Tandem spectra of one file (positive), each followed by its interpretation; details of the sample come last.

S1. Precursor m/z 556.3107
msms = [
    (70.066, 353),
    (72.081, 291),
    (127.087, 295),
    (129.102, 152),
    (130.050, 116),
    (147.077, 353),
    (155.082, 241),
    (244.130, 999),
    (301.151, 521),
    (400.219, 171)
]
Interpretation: Likely formula C24H41N7O8 ([M+H]+, ion C24H42N7O8+). It comes off at 93 s.
Fragment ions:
  m/z 70.066 C4H8N+
  m/z 72.081 C4H10N+
  m/z 127.087 C6H11N2O+
  m/z 129.102 C6H13N2O+
  m/z 130.050 C5H8NO3+
  m/z 147.077 C5H11N2O3+
  m/z 155.082 C7H11N2O2+
  m/z 244.130 C10H18N3O4+
  m/z 301.151 C12H21N4O5+
  m/z 400.219 C17H30N5O6+

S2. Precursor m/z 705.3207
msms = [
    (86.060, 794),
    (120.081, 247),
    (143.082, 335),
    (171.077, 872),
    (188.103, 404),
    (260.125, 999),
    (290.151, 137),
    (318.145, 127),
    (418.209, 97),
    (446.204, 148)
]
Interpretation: Likely formula C31H44N8O11 ([M+H]+, ion C31H45N8O11+). It comes off at 224 s.
Fragment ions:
  m/z 86.060 C4H8NO+
  m/z 120.081 C8H10N+
  m/z 143.082 C6H11N2O2+
  m/z 171.077 C7H11N2O3+
  m/z 188.103 C7H14N3O3+
  m/z 260.125 C10H18N3O5+
  m/z 290.151 C15H20N3O3+
  m/z 318.145 C16H20N3O4+
  m/z 446.204 C21H28N5O6+

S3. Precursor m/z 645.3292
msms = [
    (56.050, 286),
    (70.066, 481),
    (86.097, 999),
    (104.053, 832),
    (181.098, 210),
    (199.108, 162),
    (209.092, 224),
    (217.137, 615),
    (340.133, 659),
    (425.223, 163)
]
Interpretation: Likely formula C28H48N6O9S ([M+H]+, ion C28H49N6O9S+). Likely class: Polypeptides. It comes off at 285 s.
Fragment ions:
  m/z 56.050 C3H6N+
  m/z 70.066 C4H8N+
  m/z 86.097 C5H12N+
  m/z 104.053 C4H10NS+
  m/z 181.098 C9H13N2O2+
  m/z 199.108 C9H15N2O3+
  m/z 209.092 C10H13N2O3+
  m/z 217.137 C10H21N2OS+
  m/z 425.223 C20H33N4O4S+
Candidates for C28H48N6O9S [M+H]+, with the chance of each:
  0.30 CCC(C)C(NC(=O)C(CCSC)NC(=O)C1CCCN1C(=O)C(N)CCC(=O)O)C(=O)NCC(=O)NC(C(=O)O)C(C)C
  0.06 CSCCC(NC(=O)C1CCCN1C(=O)C(N)CCC(=O)O)C(=O)NC(CC(C)C)C(=O)NCC(=O)NC(C(=O)O)C(C)C (in silico)
  0.64 something else

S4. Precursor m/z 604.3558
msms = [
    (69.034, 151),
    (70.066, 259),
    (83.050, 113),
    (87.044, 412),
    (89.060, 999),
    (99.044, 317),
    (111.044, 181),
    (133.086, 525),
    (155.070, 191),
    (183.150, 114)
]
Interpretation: The ion is C26H54NO14+. It comes off at 305 s.
Fragment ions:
  m/z 69.034 C4H5O+
  m/z 83.050 C5H7O+
  m/z 87.044 C4H7O2+
  m/z 89.060 C4H9O2+
  m/z 99.044 C5H7O2+
  m/z 111.044 C6H7O2+
  m/z 133.086 C6H13O3+
  m/z 155.070 C8H11O3+

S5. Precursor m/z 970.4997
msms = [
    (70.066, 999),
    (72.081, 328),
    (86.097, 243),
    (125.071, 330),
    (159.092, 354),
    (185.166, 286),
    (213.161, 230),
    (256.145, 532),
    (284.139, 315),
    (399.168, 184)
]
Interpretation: Likely formula C45H67N11O13 ([M+H]+, ion C45H68N11O13+). It comes off at 346 s.
Fragment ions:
  m/z 70.066 C4H8N+
  m/z 72.081 C4H10N+
  m/z 86.097 C5H12N+
  m/z 125.071 C6H9N2O+
  m/z 159.092 C10H11N2+
  m/z 185.166 C10H21N2O+
  m/z 213.161 C11H21N2O2+
  m/z 256.145 C15H18N3O+
  m/z 284.139 C16H18N3O2+
  m/z 399.168 C21H19N8O+

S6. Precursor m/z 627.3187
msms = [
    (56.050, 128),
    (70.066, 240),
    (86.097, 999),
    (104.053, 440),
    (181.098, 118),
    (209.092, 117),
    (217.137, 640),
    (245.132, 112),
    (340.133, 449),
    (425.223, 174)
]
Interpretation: Likely formula C28H46N6O8S ([M+H]+, ion C28H47N6O8S+). Likely class: Polypeptides. It comes off at 367 s.
Fragment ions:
  m/z 56.050 C3H6N+
  m/z 70.066 C4H8N+
  m/z 86.097 C5H12N+
  m/z 104.053 C4H10NS+
  m/z 181.098 C9H13N2O2+
  m/z 209.092 C10H13N2O3+
  m/z 217.137 C10H21N2OS+
  m/z 245.132 C11H21N2O2S+
  m/z 425.223 C20H33N4O4S+
Candidates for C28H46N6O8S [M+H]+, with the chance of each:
  0.18 CCC(C)C(NC(=O)C(CCSC)NC(=O)C1CCCN1C(=O)C1CCC(=O)N1)C(=O)NCC(=O)NC(C(=O)O)C(C)C (in silico)
  0.82 something else

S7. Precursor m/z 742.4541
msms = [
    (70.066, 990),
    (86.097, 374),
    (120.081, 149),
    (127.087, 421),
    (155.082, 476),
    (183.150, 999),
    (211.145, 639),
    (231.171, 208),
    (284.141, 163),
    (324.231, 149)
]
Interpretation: Likely formula C38H59N7O8 ([M+H]+, ion C38H60N7O8+). It comes off at 393 s.
Fragment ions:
  m/z 70.066 C4H8N+
  m/z 86.097 C5H12N+
  m/z 120.081 C8H10N+
  m/z 127.087 C6H11N2O+
  m/z 155.082 C7H11N2O2+
  m/z 183.150 C10H19N2O+
  m/z 211.145 C11H19N2O2+
  m/z 231.171 C11H23N2O3+
  m/z 284.141 C16H18N3O2+
Candidates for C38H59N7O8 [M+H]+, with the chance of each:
  0.48 CCC(C)C(NC(=O)C(NC(=O)C1CCCN1C(=O)C(Cc1ccccc1)NC(=O)C1CCCN1C(=O)CN)C(C)CC)C(=O)NC(C(=O)O)C(C)C
  0.12 CCC(C)C(NC(=O)C1CCCN1C(=O)C(Cc1ccccc1)NC(=O)C1CCCN1C(=O)CN)C(=O)NC(CC(C)C)C(=O)NC(C(=O)O)C(C)C
  0.40 something else

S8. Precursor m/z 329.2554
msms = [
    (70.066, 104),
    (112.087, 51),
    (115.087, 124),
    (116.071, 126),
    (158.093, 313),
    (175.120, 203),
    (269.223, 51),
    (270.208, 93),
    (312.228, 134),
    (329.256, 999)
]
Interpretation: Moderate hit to C10:0 N-Acyl Arginine, C(CCCCCCC)CC(=O)NC(CCCN=C(N)N)C(=O)O; C16H32N4O3 as [M+H]+. The formula is firmer than the structure. It comes off at 413 s.
Fragment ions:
  m/z 70.066 C4H8N+
  m/z 112.087 C5H10N3+
  m/z 115.087 C5H11N2O+
  m/z 116.071 C5H10NO2+
  m/z 158.093 C6H12N3O2+
  m/z 175.120 C6H15N4O2+
  m/z 269.223 C15H29N2O2+ (loss of CH4N2O)
  m/z 270.208 C15H28NO3+ (loss of CH5N3)
  m/z 312.228 C16H30N3O3+ (loss of NH3)
  m/z 329.256 C16H33N4O3+ precursor

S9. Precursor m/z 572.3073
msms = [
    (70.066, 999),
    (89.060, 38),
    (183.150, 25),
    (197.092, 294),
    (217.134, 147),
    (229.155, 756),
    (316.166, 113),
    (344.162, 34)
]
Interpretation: Likely formula C29H41N5O7 ([M+H]+, ion C29H42N5O7+). It comes off at 417 s.
Fragment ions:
  m/z 70.066 C4H8N+
  m/z 197.092 C9H13N2O3+
  m/z 217.134 C13H17N2O+
  m/z 229.155 C11H21N2O3+
  m/z 316.166 C17H22N3O3+

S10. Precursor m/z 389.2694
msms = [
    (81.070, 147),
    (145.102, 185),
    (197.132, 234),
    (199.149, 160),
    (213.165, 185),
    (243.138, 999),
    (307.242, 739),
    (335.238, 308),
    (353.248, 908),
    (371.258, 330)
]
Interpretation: The ion is C24H37O4+. It comes off at 526 s.
Fragment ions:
  m/z 81.070 C6H9+
  m/z 145.102 C11H13+
  m/z 197.132 C15H17+
  m/z 199.149 C15H19+
  m/z 213.165 C16H21+
  m/z 243.138 C16H19O2+
  m/z 307.242 C23H31+ (loss of CH6O4)
  m/z 335.238 C24H31O+ (loss of 3 H2O)
  m/z 353.248 C24H33O2+ (loss of 2 H2O)
  m/z 371.258 C24H35O3+ (loss of H2O)

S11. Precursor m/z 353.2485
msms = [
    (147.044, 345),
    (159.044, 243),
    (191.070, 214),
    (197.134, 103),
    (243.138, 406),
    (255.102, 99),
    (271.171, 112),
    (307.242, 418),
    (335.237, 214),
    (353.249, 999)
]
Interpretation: Best ion formula, uncertain: C24H33O2+. It comes off at 526 s.
Fragment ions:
  m/z 147.044 C9H7O2+
  m/z 159.044 C10H7O2+
  m/z 197.134 C15H17+
  m/z 243.138 C16H19O2+
  m/z 307.242 C23H31+ (loss of CH2O2)
  m/z 335.237 C24H31O+ (loss of H2O)
  m/z 353.249 C24H33O2+ precursor

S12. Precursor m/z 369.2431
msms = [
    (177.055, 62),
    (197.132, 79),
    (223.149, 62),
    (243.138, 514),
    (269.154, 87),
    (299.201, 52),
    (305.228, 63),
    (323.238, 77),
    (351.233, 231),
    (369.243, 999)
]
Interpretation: The ion is C24H33O3+. Likely class: Steroids and steroid derivatives. Possibly formed in the source. It comes off at 527 s.
Fragment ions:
  m/z 177.055 C10H9O3+
  m/z 197.132 C15H17+
  m/z 223.149 C17H19+
  m/z 243.138 C16H19O2+
  m/z 269.154 C18H21O2+
  m/z 299.201 C20H27O2+ (loss of C4H6O)
  m/z 305.228 C23H29+ (loss of CH2O2 + H2O)
  m/z 323.238 C23H31O+ (loss of CH2O2)
  m/z 351.233 C24H31O2+ (loss of H2O)
  m/z 369.243 C24H33O3+ precursor

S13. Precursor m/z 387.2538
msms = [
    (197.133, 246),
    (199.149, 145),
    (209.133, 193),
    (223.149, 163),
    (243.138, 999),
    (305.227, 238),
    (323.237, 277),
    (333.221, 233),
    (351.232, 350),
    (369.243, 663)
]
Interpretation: The ion is C24H35O4+. Likely class: Steroids and steroid derivatives. Possibly formed in the source. It comes off at 528 s.
Fragment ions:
  m/z 197.133 C15H17+
  m/z 199.149 C15H19+
  m/z 209.133 C16H17+
  m/z 223.149 C17H19+
  m/z 243.138 C16H19O2+
  m/z 305.227 C23H29+ (loss of CH6O4)
  m/z 323.237 C23H31O+ (loss of CH2O2 + H2O)
  m/z 333.221 C24H29O+ (loss of 3 H2O)
  m/z 351.232 C24H31O2+ (loss of 2 H2O)
  m/z 369.243 C24H33O3+ (loss of H2O)

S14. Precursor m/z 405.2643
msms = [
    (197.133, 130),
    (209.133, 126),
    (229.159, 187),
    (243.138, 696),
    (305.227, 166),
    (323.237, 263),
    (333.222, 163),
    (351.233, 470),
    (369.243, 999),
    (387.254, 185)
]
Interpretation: The ion is C24H37O5+. Likely class: Steroids and steroid derivatives. It comes off at 528 s.
Fragment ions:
  m/z 197.133 C15H17+
  m/z 209.133 C16H17+
  m/z 229.159 C16H21O+
  m/z 243.138 C16H19O2+
  m/z 305.227 C23H29+
  m/z 323.237 C23H31O+ (loss of CH6O4)
  m/z 333.222 C24H29O+ (loss of H8O4)
  m/z 351.233 C24H31O2+ (loss of 3 H2O)
  m/z 369.243 C24H33O3+ (loss of 2 H2O)
  m/z 387.254 C24H35O4+ (loss of H2O)

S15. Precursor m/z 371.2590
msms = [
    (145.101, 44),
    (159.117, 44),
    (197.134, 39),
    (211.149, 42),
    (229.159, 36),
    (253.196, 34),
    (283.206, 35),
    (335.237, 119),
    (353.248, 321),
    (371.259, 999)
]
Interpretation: The ion is C24H35O3+. Likely class: Steroids and steroid derivatives. It comes off at 562 s.
Fragment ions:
  m/z 145.101 C11H13+
  m/z 159.117 C12H15+
  m/z 197.134 C15H17+
  m/z 211.149 C16H19+
  m/z 229.159 C16H21O+
  m/z 253.196 C19H25+
  m/z 283.206 C20H27O+ (loss of C4H8O2)
  m/z 335.237 C24H31O+ (loss of 2 H2O)
  m/z 353.248 C24H33O2+ (loss of H2O)
  m/z 371.259 C24H35O3+ precursor

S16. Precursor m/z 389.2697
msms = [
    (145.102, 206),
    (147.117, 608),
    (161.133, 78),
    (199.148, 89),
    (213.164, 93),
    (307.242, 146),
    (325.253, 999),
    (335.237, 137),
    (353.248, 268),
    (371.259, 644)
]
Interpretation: The ion is C24H37O4+. Likely class: Steroids and steroid derivatives. It comes off at 624 s.
Fragment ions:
  m/z 145.102 C11H13+
  m/z 147.117 C11H15+
  m/z 161.133 C12H17+
  m/z 199.148 C15H19+
  m/z 213.164 C16H21+
  m/z 307.242 C23H31+ (loss of CH6O4)
  m/z 325.253 C23H33O+ (loss of CH2O2 + H2O)
  m/z 335.237 C24H31O+ (loss of 3 H2O)
  m/z 353.248 C24H33O2+ (loss of 2 H2O)
  m/z 371.259 C24H35O3+ (loss of H2O)

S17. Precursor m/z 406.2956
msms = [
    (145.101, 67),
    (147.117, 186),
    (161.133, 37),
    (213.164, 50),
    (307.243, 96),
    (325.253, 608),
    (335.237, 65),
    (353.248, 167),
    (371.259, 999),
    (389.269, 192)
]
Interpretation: The ion is C24H40NO4+. Likely class: Steroids and steroid derivatives. It comes off at 625 s.
Fragment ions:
  m/z 145.101 C11H13+
  m/z 147.117 C11H15+
  m/z 213.164 C16H21+
  m/z 307.243 C23H31+ (loss of CH9NO4)
  m/z 325.253 C23H33O+ (loss of CH7NO3)
  m/z 335.237 C24H31O+ (loss of H9NO3)
  m/z 353.248 C24H33O2+ (loss of 2 H2O + NH3)
  m/z 371.259 C24H35O3+ (loss of H2O + NH3)
  m/z 389.269 C24H37O4+ (loss of NH3)

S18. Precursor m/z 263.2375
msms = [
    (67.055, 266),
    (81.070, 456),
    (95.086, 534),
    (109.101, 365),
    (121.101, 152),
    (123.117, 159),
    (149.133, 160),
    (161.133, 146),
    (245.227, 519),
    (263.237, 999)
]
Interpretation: The ion is C18H31O+. Likely class: Fatty Acyls. It comes off at 672 s.
Fragment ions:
  m/z 67.055 C5H7+
  m/z 81.070 C6H9+
  m/z 95.086 C7H11+
  m/z 109.101 C8H13+
  m/z 121.101 C9H13+
  m/z 123.117 C9H15+
  m/z 149.133 C11H17+
  m/z 161.133 C12H17+
  m/z 245.227 C18H29+ (loss of H2O)
  m/z 263.237 C18H31O+ precursor

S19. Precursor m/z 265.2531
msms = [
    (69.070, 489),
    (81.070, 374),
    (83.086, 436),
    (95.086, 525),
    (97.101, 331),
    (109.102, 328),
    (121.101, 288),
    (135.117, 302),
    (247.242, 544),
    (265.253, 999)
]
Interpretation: The ion is C18H33O+. It comes off at 686 s.
Fragment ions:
  m/z 69.070 C5H9+
  m/z 81.070 C6H9+
  m/z 83.086 C6H11+
  m/z 95.086 C7H11+
  m/z 97.101 C7H13+
  m/z 109.102 C8H13+
  m/z 121.101 C9H13+
  m/z 135.117 C10H15+
  m/z 247.242 C18H31+ (loss of H2O)
  m/z 265.253 C18H33O+ precursor

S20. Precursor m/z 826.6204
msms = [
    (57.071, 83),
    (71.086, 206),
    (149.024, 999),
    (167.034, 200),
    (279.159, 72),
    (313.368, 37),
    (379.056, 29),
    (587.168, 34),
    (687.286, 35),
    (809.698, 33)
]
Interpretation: Unassigned. It comes off at 751 s.

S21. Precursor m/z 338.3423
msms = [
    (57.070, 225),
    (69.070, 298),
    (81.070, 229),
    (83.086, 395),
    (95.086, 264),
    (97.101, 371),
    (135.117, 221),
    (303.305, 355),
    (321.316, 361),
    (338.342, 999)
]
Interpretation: Likely formula C22H43NO ([M+H]+, ion C22H44NO+). Likely class: Fatty Acyls. It comes off at 772 s.
Fragment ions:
  m/z 57.070 C4H9+
  m/z 69.070 C5H9+
  m/z 81.070 C6H9+
  m/z 83.086 C6H11+
  m/z 95.086 C7H11+
  m/z 97.101 C7H13+
  m/z 135.117 C10H15+
  m/z 303.305 C22H39+ (loss of H2O + NH3)
  m/z 321.316 C22H41O+ (loss of NH3)
  m/z 338.342 C22H44NO+ precursor

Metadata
Organism: Adlercreutzia equolifaciens
MS platform: Q Exactive
Study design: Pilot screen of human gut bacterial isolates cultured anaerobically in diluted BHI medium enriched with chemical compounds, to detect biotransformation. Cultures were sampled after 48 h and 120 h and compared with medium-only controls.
Extract: methanol-water (1:1)
Method: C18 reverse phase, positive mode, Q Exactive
Time: 48 h
Setting: anaerobic culture
Medium: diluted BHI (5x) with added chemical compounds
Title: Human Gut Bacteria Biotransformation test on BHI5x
Keywords: Anaerobic bacteria, human gut microbiome, Biotransformation
